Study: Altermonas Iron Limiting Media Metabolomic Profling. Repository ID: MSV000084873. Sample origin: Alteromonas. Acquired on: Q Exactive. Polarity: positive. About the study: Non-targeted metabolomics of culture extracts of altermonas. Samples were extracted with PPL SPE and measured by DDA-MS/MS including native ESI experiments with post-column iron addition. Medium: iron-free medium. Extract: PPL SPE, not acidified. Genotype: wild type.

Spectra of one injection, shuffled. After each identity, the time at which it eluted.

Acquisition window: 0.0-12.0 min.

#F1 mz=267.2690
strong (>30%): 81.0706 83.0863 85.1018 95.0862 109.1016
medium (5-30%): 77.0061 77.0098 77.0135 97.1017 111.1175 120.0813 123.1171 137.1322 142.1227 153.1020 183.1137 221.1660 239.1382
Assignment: The ion is C18H35O+. Confidence 1.00. Observed at 0.2 min.
Peaks: m/z 137.1322 C10H17+; m/z 123.1171 C9H15+; m/z 111.1175 C8H15+; m/z 109.1016 C8H13+; m/z 97.1017 C7H13+; m/z 95.0862 C7H11+; m/z 85.1018 C6H13+; m/z 83.0863 C6H11+; m/z 81.0706 C6H9+
Possible structures for C18H36O2 [M+H-H2O]+ (probability): stearic acid, CCCCCCCCCCCCCCCCCC(=O)O 10%; not listed 90%

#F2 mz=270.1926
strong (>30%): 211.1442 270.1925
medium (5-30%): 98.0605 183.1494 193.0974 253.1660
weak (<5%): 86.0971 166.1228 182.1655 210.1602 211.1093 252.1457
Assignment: Ion formula probably C12H24N5O2+. Confidence 0.61. Observed at 0.4 min.
Peaks: m/z 270.1925 precursor; m/z 253.1660 C12H21N4O2+ (loss of NH3); m/z 211.1442 C11H19N2O2+ (loss of CH5N3); m/z 210.1602 C11H20N3O+ (loss of CH4N2O); m/z 183.1494 C10H19N2O+ (loss of C2H5N3O); m/z 98.0605 C5H8NO+
Possible structures for C12H23N5O2 [M+H]+ (probability): cyclo(L-Leu-Arg), CC(C)CC1NC(=O)C(CCCNC(=N)N)NC1=O 27%; CCC(C)C1NC(=O)C(CCCNC(=N)N)NC1=O (in silico) 3%; not listed 70%

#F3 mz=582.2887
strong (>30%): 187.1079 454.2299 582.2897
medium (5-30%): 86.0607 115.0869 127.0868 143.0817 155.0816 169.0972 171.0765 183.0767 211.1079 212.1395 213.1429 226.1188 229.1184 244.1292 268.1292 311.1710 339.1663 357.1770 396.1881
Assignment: C25H40N7O9+; most likely C25H39N7O9 as [M+H]+. No structure assigned. Likely class: Polypeptides. Confidence 0.96. Observed at 0.9 min.
Peaks: m/z 582.2897 precursor; m/z 454.2299 C20H32N5O7+; m/z 396.1881 C17H26N5O6+; m/z 357.1770 C15H25N4O6+; m/z 268.1292 C12H18N3O4+; m/z 244.1292 C10H18N3O4+; m/z 229.1184 C10H17N2O4+; m/z 226.1188 C10H16N3O3+; m/z 212.1395 C10H18N3O2+; m/z 211.1079 C10H15N2O3+; m/z 187.1079 C8H15N2O3+; m/z 183.0767 C8H11N2O3+; m/z 171.0765 C7H11N2O3+; m/z 169.0972 C8H13N2O2+; m/z 155.0816 C7H11N2O2+; m/z 143.0817 C6H11N2O2+; m/z 127.0868 C6H11N2O+; m/z 115.0869 C5H11N2O+; m/z 86.0607 C4H8NO+

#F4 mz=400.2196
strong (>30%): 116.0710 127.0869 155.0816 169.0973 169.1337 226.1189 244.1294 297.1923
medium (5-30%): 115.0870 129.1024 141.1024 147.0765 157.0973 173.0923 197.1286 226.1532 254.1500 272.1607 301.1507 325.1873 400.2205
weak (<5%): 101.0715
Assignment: C17H30N5O6+; most likely C17H29N5O6 as [M+H]+. No structure assigned. Likely class: Polypeptides. Confidence 0.96. Observed at 1.0 min.
Peaks: m/z 400.2205 precursor; m/z 325.1873 C15H25N4O4+ (loss of C2H5NO2); m/z 301.1507 C12H21N4O5+ (loss of C5H9NO); m/z 297.1923 C14H25N4O3+; m/z 272.1607 C12H22N3O4+; m/z 254.1500 C12H20N3O3+; m/z 244.1294 C10H18N3O4+; m/z 226.1189 C10H16N3O3+; m/z 197.1286 C10H17N2O2+; m/z 173.0923 C7H13N2O3+; m/z 169.1337 C9H17N2O+; m/z 169.0973 C8H13N2O2+; m/z 157.0973 C7H13N2O2+; m/z 155.0816 C7H11N2O2+; m/z 147.0765 C5H11N2O3+; m/z 141.1024 C7H13N2O+; m/z 129.1024 C6H13N2O+; m/z 127.0869 C6H11N2O+; m/z 116.0710 C5H10NO2+; m/z 115.0870 C5H11N2O+; m/z 101.0715 C4H9N2O+
Possible structures for C17H29N5O6 [M+H]+ (probability): CC(NC(=O)C1CCCN1C(=O)CNC(=O)C(N)C(C)C)C(=O)NCC(=O)O (in silico) 23%; not listed 77%

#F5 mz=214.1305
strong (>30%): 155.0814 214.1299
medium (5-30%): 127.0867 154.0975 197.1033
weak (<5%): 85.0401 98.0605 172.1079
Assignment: C8H16N5O2+; most likely C8H15N5O2 as [M+H]+. No structure assigned. Likely class: Carboxylic acids and derivatives. Confidence 0.97. Observed at 0.6 min.
Peaks: m/z 214.1299 precursor; m/z 197.1033 C8H13N4O2+ (loss of NH3); m/z 155.0814 C7H11N2O2+ (loss of CH5N3); m/z 154.0975 C7H12N3O+ (loss of CH4N2O); m/z 127.0867 C6H11N2O+ (loss of C2H5N3O); m/z 98.0605 C5H8NO+
Possible structures for C8H15N5O2 [M+H]+ (probability): 2-[3-[(2S)-3,6-dioxopiperazin-2-yl]propyl]guanidine, NC(N)=NCCCC1NC(=O)CNC1=O 46%; not listed 54%

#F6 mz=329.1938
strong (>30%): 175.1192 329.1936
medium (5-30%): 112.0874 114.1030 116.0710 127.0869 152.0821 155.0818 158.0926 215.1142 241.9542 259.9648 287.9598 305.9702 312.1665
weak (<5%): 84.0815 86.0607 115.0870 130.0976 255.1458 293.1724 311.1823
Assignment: C13H25N6O4+; most likely C13H24N6O4 as [M+H]+. No structure assigned. Likely class: Polypeptides. Confidence 1.00. Observed at 0.6 min.
Peaks: m/z 329.1936 precursor; m/z 312.1665 C13H22N5O4+ (loss of NH3); m/z 311.1823 C13H23N6O3+ (loss of H2O); m/z 293.1724 C13H21N6O2+ (loss of 2 H2O); m/z 255.1458 C11H19N4O3+ (loss of C2H6N2O); m/z 215.1142 C8H15N4O3+; m/z 175.1192 C6H15N4O2+; m/z 158.0926 C6H12N3O2+; m/z 155.0818 C7H11N2O2+; m/z 152.0821 C7H10N3O+; m/z 130.0976 C5H12N3O+; m/z 127.0869 C6H11N2O+; m/z 116.0710 C5H10NO2+; m/z 115.0870 C5H11N2O+; m/z 114.1030 C5H12N3+; m/z 112.0874 C5H10N3+; m/z 86.0607 C4H8NO+; m/z 84.0815 C5H10N+
Possible structures for C13H24N6O4 [M+H]+ (probability): H-Gly-Pro-Arg-OH, NCC(=O)N1CCCC1C(=O)NC(CCCN=C(N)N)C(=O)O 35%; not listed 65%

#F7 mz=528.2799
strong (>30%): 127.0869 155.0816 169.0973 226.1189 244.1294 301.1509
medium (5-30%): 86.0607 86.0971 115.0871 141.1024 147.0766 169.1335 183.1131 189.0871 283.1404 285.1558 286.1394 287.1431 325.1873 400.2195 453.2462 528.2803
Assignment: C22H38N7O8+; most likely C22H37N7O8 as [M+H]+. No structure assigned. Confidence 0.97. Observed at 1.1 min.
Peaks: m/z 528.2803 precursor; m/z 453.2462 C20H33N6O6+ (loss of C2H5NO2); m/z 400.2195 C17H30N5O6+; m/z 301.1509 C12H21N4O5+; m/z 286.1394 C12H20N3O5+; m/z 283.1404 C12H19N4O4+; m/z 244.1294 C10H18N3O4+; m/z 226.1189 C10H16N3O3+; m/z 189.0871 C7H13N2O4+; m/z 183.1131 C9H15N2O2+; m/z 169.1335 C9H17N2O+; m/z 169.0973 C8H13N2O2+; m/z 155.0816 C7H11N2O2+; m/z 147.0766 C5H11N2O3+; m/z 141.1024 C7H13N2O+; m/z 127.0869 C6H11N2O+; m/z 115.0871 C5H11N2O+; m/z 86.0971 C5H12N+; m/z 86.0607 C4H8NO+

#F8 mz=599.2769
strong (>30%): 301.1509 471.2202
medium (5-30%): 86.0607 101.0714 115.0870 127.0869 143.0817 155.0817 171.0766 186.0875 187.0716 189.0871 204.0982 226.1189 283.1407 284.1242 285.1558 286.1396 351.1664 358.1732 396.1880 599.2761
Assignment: C24H39N8O10+; most likely C24H38N8O10 as [M+H]+. No structure assigned. Likely class: Polypeptides. Confidence 0.93. Observed at 0.7 min.
Peaks: m/z 599.2761 precursor; m/z 471.2202 C19H31N6O8+; m/z 358.1732 C14H24N5O6+; m/z 286.1396 C12H20N3O5+; m/z 284.1242 C12H18N3O5+; m/z 283.1407 C12H19N4O4+; m/z 226.1189 C10H16N3O3+; m/z 204.0982 C7H14N3O4+; m/z 189.0871 C7H13N2O4+; m/z 187.0716 C7H11N2O4+; m/z 186.0875 C7H12N3O3+; m/z 171.0766 C7H11N2O3+; m/z 155.0817 C7H11N2O2+; m/z 143.0817 C6H11N2O2+; m/z 127.0869 C6H11N2O+; m/z 115.0870 C5H11N2O+; m/z 101.0714 C4H9N2O+; m/z 86.0607 C4H8NO+

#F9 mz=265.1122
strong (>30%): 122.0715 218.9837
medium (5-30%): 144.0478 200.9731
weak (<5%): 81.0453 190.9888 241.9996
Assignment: The ion is C12H17N4OS+. Likely class: Diazines. Confidence 1.00. Observed at 0.6 min.
Peaks: m/z 144.0478 C6H10NOS+; m/z 122.0715 C6H8N3+; m/z 81.0453 C4H5N2+

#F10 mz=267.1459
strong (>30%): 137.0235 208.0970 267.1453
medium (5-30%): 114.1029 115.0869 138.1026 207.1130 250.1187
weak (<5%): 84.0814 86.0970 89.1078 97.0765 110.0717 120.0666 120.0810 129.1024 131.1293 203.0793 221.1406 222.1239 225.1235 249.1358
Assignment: C12H19N4O3+; most likely C12H18N4O3 as [M+H]+. No structure assigned. Confidence 0.98. Observed at 1.0 min.
Peaks: m/z 267.1453 precursor; m/z 250.1187 C12H16N3O3+ (loss of NH3); m/z 249.1358 C12H17N4O2+ (loss of H2O); m/z 225.1235 C11H17N2O3+ (loss of CH2N2); m/z 208.0970 C11H14NO3+ (loss of CH5N3); m/z 207.1130 C11H15N2O2+ (loss of CH4N2O); m/z 138.1026 C7H12N3+; m/z 137.0235 C7H5O3+; m/z 131.1293 C5H15N4+; m/z 120.0810 C8H10N+; m/z 115.0869 C5H11N2O+; m/z 114.1029 C5H12N3+; m/z 110.0717 C5H8N3+; m/z 97.0765 C5H9N2+; m/z 84.0814 C5H10N+
Possible structures for C12H18N4O3 [M+H]+ (probability): N-[4-(diaminomethylideneamino)butyl]-3,4-dihydroxybenzamide, N=C(N)NCCCCNC(=O)c1ccc(O)c(O)c1 (in silico) 7%; N-[4-(diaminomethylideneamino)butyl]-2,4-dihydroxybenzamide, N=C(N)NCCCCNC(=O)c1ccc(O)cc1O (in silico) 3%; not listed 90%

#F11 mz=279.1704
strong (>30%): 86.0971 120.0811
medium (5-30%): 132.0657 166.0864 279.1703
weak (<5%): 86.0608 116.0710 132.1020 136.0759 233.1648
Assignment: Level 2: H-Leu-Phe-OH | C15H22N2O3 | [M+H]+ | CC(C)CC(N)C(=O)NC(Cc1ccccc1)C(=O)O Regioisomers cannot be ruled out by MS2. Class: Organic acids and derivatives > Carboxylic acids and derivatives. Observed at 0.3 min.
Peaks: m/z 279.1703 precursor; m/z 166.0864 C9H12NO2+; m/z 120.0811 C8H10N+; m/z 86.0971 C5H12N+

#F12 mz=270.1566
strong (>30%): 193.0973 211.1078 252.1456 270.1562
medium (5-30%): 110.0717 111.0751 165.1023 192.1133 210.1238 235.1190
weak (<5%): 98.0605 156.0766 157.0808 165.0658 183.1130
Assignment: C11H20N5O3+; most likely C11H19N5O3 as [M+H]+. No structure assigned. Confidence 0.92. Observed at 0.7 min.
Peaks: m/z 270.1562 precursor; m/z 252.1456 C11H18N5O2+ (loss of H2O); m/z 235.1190 C11H15N4O2+ (loss of H2O + NH3); m/z 211.1078 C10H15N2O3+ (loss of CH5N3); m/z 210.1238 C10H16N3O2+ (loss of CH4N2O); m/z 193.0973 C10H13N2O2+ (loss of CH7N3O); m/z 192.1133 C10H14N3O+ (loss of CH6N2O2); m/z 165.1023 C9H13N2O+; m/z 165.0658 C8H9N2O2+; m/z 156.0766 C6H10N3O2+; m/z 110.0717 C5H8N3+
Possible structures for C11H19N5O3 [M+H]+ (probability): N=C(N)NCCCC1NC(=O)C2(O)CCCN2C1=O (in silico) 16%; N=C(N)NCCCC1(O)NC(=O)C2CCCN2C1=O (in silico) 3%; not listed 81%

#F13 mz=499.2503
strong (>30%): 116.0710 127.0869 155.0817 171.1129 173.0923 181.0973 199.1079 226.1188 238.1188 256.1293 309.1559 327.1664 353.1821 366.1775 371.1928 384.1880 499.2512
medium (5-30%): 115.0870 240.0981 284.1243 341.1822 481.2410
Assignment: C21H35N6O8+; most likely C21H34N6O8 as [M+H]+. No structure assigned. Likely class: Polypeptides. Confidence 0.98. Observed at 0.9 min.
Peaks: m/z 499.2512 precursor; m/z 481.2410 C21H33N6O7+ (loss of H2O); m/z 384.1880 C16H26N5O6+; m/z 371.1928 C16H27N4O6+; m/z 366.1775 C16H24N5O5+; m/z 353.1821 C16H25N4O5+; m/z 341.1822 C15H25N4O5+; m/z 327.1664 C14H23N4O5+; m/z 284.1243 C12H18N3O5+; m/z 256.1293 C11H18N3O4+; m/z 240.0981 C10H14N3O4+; m/z 238.1188 C11H16N3O3+; m/z 226.1188 C10H16N3O3+; m/z 199.1079 C9H15N2O3+; m/z 181.0973 C9H13N2O2+; m/z 173.0923 C7H13N2O3+; m/z 171.1129 C8H15N2O2+; m/z 155.0817 C7H11N2O2+; m/z 127.0869 C6H11N2O+; m/z 116.0710 C5H10NO2+; m/z 115.0870 C5H11N2O+

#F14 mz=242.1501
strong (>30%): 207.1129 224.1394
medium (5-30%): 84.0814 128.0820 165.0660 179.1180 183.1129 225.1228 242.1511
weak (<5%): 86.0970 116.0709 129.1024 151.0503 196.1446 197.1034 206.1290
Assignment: The ion is C11H20N3O3+. Confidence 0.97. Observed at 0.7 min.
Peaks: m/z 242.1511 precursor; m/z 225.1228 C11H17N2O3+ (loss of NH3); m/z 224.1394 C11H18N3O2+ (loss of H2O); m/z 207.1129 C11H15N2O2+ (loss of H2O + NH3); m/z 183.1129 C9H15N2O2+ (loss of C2H5NO); m/z 179.1180 C10H15N2O+ (loss of CH5NO2); m/z 165.0660 C8H9N2O2+ (loss of C3H11NO); m/z 128.0820 C5H10N3O+; m/z 84.0814 C5H10N+

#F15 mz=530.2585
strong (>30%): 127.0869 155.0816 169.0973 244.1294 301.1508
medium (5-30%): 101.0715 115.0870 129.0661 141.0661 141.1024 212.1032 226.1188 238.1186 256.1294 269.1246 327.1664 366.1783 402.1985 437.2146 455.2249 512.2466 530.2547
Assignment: C21H36N7O9+; most likely C21H35N7O9 as [M+H]+. No structure assigned. Likely class: Polypeptides. Confidence 0.97. Observed at 0.9 min.
Peaks: m/z 530.2547 precursor; m/z 512.2466 C21H34N7O8+ (loss of H2O); m/z 455.2249 C19H31N6O7+ (loss of C2H5NO2); m/z 437.2146 C19H29N6O6+ (loss of C2H7NO3); m/z 402.1985 C16H28N5O7+; m/z 366.1783 C16H24N5O5+; m/z 269.1246 C11H17N4O4+; m/z 256.1294 C11H18N3O4+; m/z 244.1294 C10H18N3O4+; m/z 238.1186 C11H16N3O3+; m/z 226.1188 C10H16N3O3+; m/z 212.1032 C9H14N3O3+; m/z 169.0973 C8H13N2O2+; m/z 155.0816 C7H11N2O2+; m/z 141.1024 C7H13N2O+; m/z 141.0661 C6H9N2O2+; m/z 129.0661 C5H9N2O2+; m/z 127.0869 C6H11N2O+; m/z 115.0870 C5H11N2O+; m/z 101.0715 C4H9N2O+

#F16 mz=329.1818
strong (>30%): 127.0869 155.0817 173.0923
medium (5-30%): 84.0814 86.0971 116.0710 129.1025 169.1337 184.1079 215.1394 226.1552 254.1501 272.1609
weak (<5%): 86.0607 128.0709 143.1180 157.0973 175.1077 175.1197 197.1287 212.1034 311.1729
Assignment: C14H25N4O5+; most likely C14H24N4O5 as [M+H]+. No structure assigned. Likely class: Polypeptides. Confidence 0.97. Observed at 0.9 min.
Peaks: m/z 311.1729 C14H23N4O4+ (loss of H2O); m/z 272.1609 C12H22N3O4+ (loss of C2H3NO); m/z 254.1501 C12H20N3O3+ (loss of C2H5NO2); m/z 226.1552 C11H20N3O2+; m/z 215.1394 C10H19N2O3+; m/z 197.1287 C10H17N2O2+; m/z 184.1079 C8H14N3O2+; m/z 173.0923 C7H13N2O3+; m/z 169.1337 C9H17N2O+; m/z 155.0817 C7H11N2O2+; m/z 129.1025 C6H13N2O+; m/z 127.0869 C6H11N2O+; m/z 116.0710 C5H10NO2+; m/z 86.0971 C5H12N+; m/z 84.0814 C5H10N+
Possible structures for C14H24N4O5 [M+H]+ (probability): CC(C)C(NC(=O)C1CCCN1C(=O)CN)C(=O)NCC(=O)O (in silico) 19%; not listed 81%

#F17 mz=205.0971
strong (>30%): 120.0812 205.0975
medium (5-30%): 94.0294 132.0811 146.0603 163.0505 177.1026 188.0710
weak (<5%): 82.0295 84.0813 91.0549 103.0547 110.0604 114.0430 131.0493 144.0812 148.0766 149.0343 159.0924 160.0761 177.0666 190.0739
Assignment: C11H13N2O2+; most likely C11H12N2O2 as [M+H]+. No structure assigned. Confidence 0.80. Observed at 0.3 min.
Peaks: m/z 205.0975 precursor; m/z 188.0710 C11H10NO2+ (loss of NH3); m/z 177.1026 C10H13N2O+ (loss of CO); m/z 177.0666 C9H9N2O2+ (loss of C2H4); m/z 163.0505 C8H7N2O2+ (loss of C3H6); m/z 160.0761 C10H10NO+ (loss of CH3NO); m/z 149.0343 C7H5N2O2+ (loss of C4H8); m/z 148.0766 C9H10NO+ (loss of C2H3NO); m/z 146.0603 C9H8NO+ (loss of C2H5NO); m/z 132.0811 C9H10N+ (loss of C2H3NO2); m/z 131.0493 C9H7O+ (loss of C2H6N2O); m/z 120.0812 C8H10N+ (loss of C3H3NO2); m/z 110.0604 C6H8NO+ (loss of C5H5NO); m/z 94.0294 C5H4NO+; m/z 91.0549 C7H7+; m/z 84.0813 C5H10N+
Possible structures for C11H12N2O2 [M+H]+ (probability): O=C1CNC(=O)C(Cc2ccccc2)N1 12%; not listed 88%

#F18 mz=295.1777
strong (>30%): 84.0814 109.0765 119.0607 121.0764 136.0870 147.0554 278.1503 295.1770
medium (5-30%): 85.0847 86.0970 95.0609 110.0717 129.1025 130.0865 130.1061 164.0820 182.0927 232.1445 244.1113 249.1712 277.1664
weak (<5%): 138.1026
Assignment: C14H23N4O3+; most likely C14H22N4O3 as [M+H]+. No structure assigned. Likely class: Carboxylic acids and derivatives. Confidence 0.93. Observed at 0.8 min.
Peaks: m/z 295.1770 precursor; m/z 278.1503 C14H20N3O3+ (loss of NH3); m/z 277.1664 C14H21N4O2+ (loss of H2O); m/z 249.1712 C13H21N4O+ (loss of CH2O2); m/z 232.1445 C13H18N3O+ (loss of CH5NO2); m/z 182.0927 C8H12N3O2+; m/z 164.0820 C8H10N3O+; m/z 147.0554 C8H7N2O+; m/z 138.1026 C7H12N3+; m/z 136.0870 C7H10N3+; m/z 130.0865 C6H12NO2+; m/z 129.1025 C6H13N2O+; m/z 121.0764 C7H9N2+; m/z 119.0607 C7H7N2+; m/z 110.0717 C5H8N3+; m/z 109.0765 C6H9N2+; m/z 95.0609 C5H7N2+; m/z 86.0970 C5H12N+; m/z 84.0814 C5H10N+
